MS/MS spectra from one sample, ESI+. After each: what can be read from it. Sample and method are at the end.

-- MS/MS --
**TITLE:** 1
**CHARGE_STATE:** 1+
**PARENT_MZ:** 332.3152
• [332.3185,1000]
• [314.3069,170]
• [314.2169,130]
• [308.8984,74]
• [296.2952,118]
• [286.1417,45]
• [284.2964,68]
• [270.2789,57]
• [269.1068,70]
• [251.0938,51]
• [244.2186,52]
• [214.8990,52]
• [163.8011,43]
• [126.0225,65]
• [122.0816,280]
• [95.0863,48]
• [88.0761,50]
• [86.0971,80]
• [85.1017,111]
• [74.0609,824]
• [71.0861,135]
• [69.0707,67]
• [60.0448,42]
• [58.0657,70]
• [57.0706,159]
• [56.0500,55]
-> Tentative composition C19H42NO3+. Eluted at 765 s.
Peak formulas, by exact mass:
  56.0500 = C3H6N+
  57.0706 = C4H9+
  58.0657 = C3H8N+
  60.0448 = C2H6NO+
  69.0707 = C5H9+
  71.0861 = C5H11+
  74.0609 = C3H8NO+
  85.1017 = C6H13+
  86.0971 = C5H12N+
  88.0761 = C4H10NO+
  95.0863 = C7H11+
  122.0816 = C4H12NO3+
  284.2964 = C18H38NO+ (CH4O2 lost)
  296.2952 = C19H38NO+ (2 H2O lost)
  314.3069 = C19H40NO2+ (H2O lost)
  332.3185 = C19H42NO3+ (precursor)

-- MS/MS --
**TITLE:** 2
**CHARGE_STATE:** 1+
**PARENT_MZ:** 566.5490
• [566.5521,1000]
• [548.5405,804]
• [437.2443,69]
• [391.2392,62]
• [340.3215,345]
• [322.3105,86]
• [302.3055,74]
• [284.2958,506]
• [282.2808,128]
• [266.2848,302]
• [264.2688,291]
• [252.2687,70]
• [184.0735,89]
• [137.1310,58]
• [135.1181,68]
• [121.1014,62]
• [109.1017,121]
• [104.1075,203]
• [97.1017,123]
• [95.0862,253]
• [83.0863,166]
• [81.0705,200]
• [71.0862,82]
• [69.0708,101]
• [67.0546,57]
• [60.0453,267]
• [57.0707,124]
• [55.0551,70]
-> Lipid: Cer 18:1;O2/18:0 (C36H71NO3, [M+H]+). Eluted at 765 s.
Peak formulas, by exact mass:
  55.0551 = C4H7+
  57.0707 = C4H9+
  60.0453 = C2H6NO+
  67.0546 = C5H7+
  69.0708 = C5H9+
  71.0862 = C5H11+
  81.0705 = C6H9+
  83.0863 = C6H11+
  95.0862 = C7H11+
  97.1017 = C7H13+
  109.1017 = C8H13+
  121.1014 = C9H13+
  135.1181 = C10H15+
  264.2688 = C18H34N+
  266.2848 = C18H36N+
  282.2808 = C18H36NO+
  284.2958 = C18H38NO+
  340.3215 = C21H42NO2+
  548.5405 = C36H70NO2+ (H2O lost)
  566.5521 = C36H72NO3+ (precursor)

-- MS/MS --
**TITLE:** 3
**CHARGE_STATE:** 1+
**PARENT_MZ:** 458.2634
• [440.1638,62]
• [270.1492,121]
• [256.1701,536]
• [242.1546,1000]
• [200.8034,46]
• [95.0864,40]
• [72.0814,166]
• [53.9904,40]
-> No annotation. Eluted at 765 s.

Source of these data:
Source given for the study: cereal vinegar sediment (food)
MS platform: Q Exactive HF-X
Material: cereal vinegar sediment
Method: positive mode, HSS T3, Q Exactive HF-X
Extract: 80% methanol
Data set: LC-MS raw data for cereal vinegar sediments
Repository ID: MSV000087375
